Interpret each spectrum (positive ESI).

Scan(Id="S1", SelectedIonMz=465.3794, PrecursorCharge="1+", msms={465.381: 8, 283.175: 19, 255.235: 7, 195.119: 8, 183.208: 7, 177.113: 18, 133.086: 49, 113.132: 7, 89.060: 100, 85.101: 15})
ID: Ion C25H53O7+, likely [M+H]+ of C25H52O7; structure open. Likely class: Organooxygen compounds. (p = 0.96). Observed at 5.7 min.
Ranked candidates for C25H52O7 [M+H]+: 0.30 CCCCCCCCCCCCCOCCOCCOCCOCCOCCOCCO; 0.05 CC(C)CCCCCCCCCCOCCOCCOCCOCCOCCOCCO; 0.65 something else
Peak formulas, by exact mass: 465.381 = C25H53O7+ precursor; 283.175 = C12H27O7+ (loss of C13H26); 113.132 = C8H17+; 85.101 = C6H13+

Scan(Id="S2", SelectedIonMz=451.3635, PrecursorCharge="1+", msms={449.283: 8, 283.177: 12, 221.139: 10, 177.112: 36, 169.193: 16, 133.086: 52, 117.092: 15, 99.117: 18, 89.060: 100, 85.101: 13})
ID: Ion C24H51O7+, likely [M+H]+ of C24H50O7; structure open. Likely class: Organooxygen compounds. (p = 0.94). Observed at 5.3 min.
Ranked candidates for C24H50O7 [M+H]+: 0.30 Hexaethylene glycol monododecyl ether, CCCCCCCCCCCCOCCOCCOCCOCCOCCOCCO; 0.70 something else
Peak formulas, by exact mass: 283.177 = C12H27O7+ (loss of C12H24); 117.092 = C6H13O2+; 99.117 = C7H15+; 85.101 = C6H13+

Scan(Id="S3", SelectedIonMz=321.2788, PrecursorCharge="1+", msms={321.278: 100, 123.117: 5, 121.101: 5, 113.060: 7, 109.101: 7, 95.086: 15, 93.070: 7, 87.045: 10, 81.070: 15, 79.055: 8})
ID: Composition C21H37O2+; not identified further. (p = 1.00). Observed at 5.6 min.
Peak formulas, by exact mass: 321.278 = C21H37O2+ precursor; 123.117 = C9H15+ (loss of C12H22O2); 121.101 = C9H13+; 113.060 = C6H9O2+; 109.101 = C8H13+; 95.086 = C7H11+; 93.070 = C7H9+; 87.045 = C4H7O2+; 81.070 = C6H9+; 79.055 = C6H7+

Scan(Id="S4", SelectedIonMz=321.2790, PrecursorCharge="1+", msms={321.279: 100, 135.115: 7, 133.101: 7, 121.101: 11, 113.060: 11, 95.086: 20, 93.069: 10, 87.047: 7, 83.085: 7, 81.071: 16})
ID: Composition C21H37O2+; not identified further. (p = 1.00). Observed at 5.6 min.
Peak formulas, by exact mass: 321.279 = C21H37O2+ precursor; 133.101 = C10H13+ (loss of C11H24O2); 121.101 = C9H13+; 113.060 = C6H9O2+; 95.086 = C7H11+; 93.069 = C7H9+; 83.085 = C6H11+

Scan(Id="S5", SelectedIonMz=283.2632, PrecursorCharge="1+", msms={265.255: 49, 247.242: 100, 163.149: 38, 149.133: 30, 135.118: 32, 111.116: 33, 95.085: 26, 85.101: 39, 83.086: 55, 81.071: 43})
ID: Composition C18H35O2+; not identified further. (p = 1.00). Observed at 5.3 min.
Peak formulas, by exact mass: 247.242 = C18H31+ (loss of 2 H2O); 149.133 = C11H17+ (loss of C7H18O2); 95.085 = C7H11+ (loss of C11H24O2); 85.101 = C6H13+ (loss of C12H22O2); 83.086 = C6H11+; 81.071 = C6H9+

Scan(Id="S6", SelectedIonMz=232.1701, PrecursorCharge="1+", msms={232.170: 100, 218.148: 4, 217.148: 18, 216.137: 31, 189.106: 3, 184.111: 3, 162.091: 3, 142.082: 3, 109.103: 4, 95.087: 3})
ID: Composition C15H22NO+; not identified further. (p = 0.91). Observed at 5.4 min.
Peak formulas, by exact mass: 232.170 = C15H22NO+ precursor; 217.148 = C14H19NO+•; 216.137 = C14H18NO+ (loss of CH4); 162.091 = C10H12NO+ (loss of C5H10); 95.087 = C7H11+ (loss of C8H11NO)

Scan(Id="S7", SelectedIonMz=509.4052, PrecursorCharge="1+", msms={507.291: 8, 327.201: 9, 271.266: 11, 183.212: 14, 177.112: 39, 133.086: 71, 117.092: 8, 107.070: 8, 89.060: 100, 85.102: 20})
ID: Ion C27H57O8+, likely [M+H]+ of C27H56O8; structure open. Likely class: Organooxygen compounds. (p = 0.96). Observed at 5.6 min.
Ranked candidates for C27H56O8 [M+H]+: 0.13 CCCCCCCCCCCCCOCCOCCOCCOCCOCCOCCOCCO; 0.09 CC(C)CCCCCCCCCCOCCOCCOCCOCCOCCOCCOCCO; 0.78 something else
Peak formulas, by exact mass: 327.201 = C14H31O8+ (loss of C13H26); 107.070 = C4H11O3+; 85.102 = C6H13+

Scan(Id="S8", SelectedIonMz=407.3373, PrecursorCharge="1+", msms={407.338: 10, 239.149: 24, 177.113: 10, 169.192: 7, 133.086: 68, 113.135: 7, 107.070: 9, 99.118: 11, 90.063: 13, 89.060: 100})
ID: C22H46O6, [M+H]+: Laureth-5 or an isomer (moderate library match). C(O)COCCOCCOCCOCCOCCCCCCCCCCCC Chain isomers are possible. Observed at 5.3 min.
Peak formulas, by exact mass: 407.338 = C22H47O6+ precursor; 239.149 = C10H23O6+ (loss of C12H24); 99.118 = C7H15+

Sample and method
Source: Homo sapiens
Acquired on: maXis
Sample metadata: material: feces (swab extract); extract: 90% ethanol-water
Data set: AMG Veg 500 09222016
Repository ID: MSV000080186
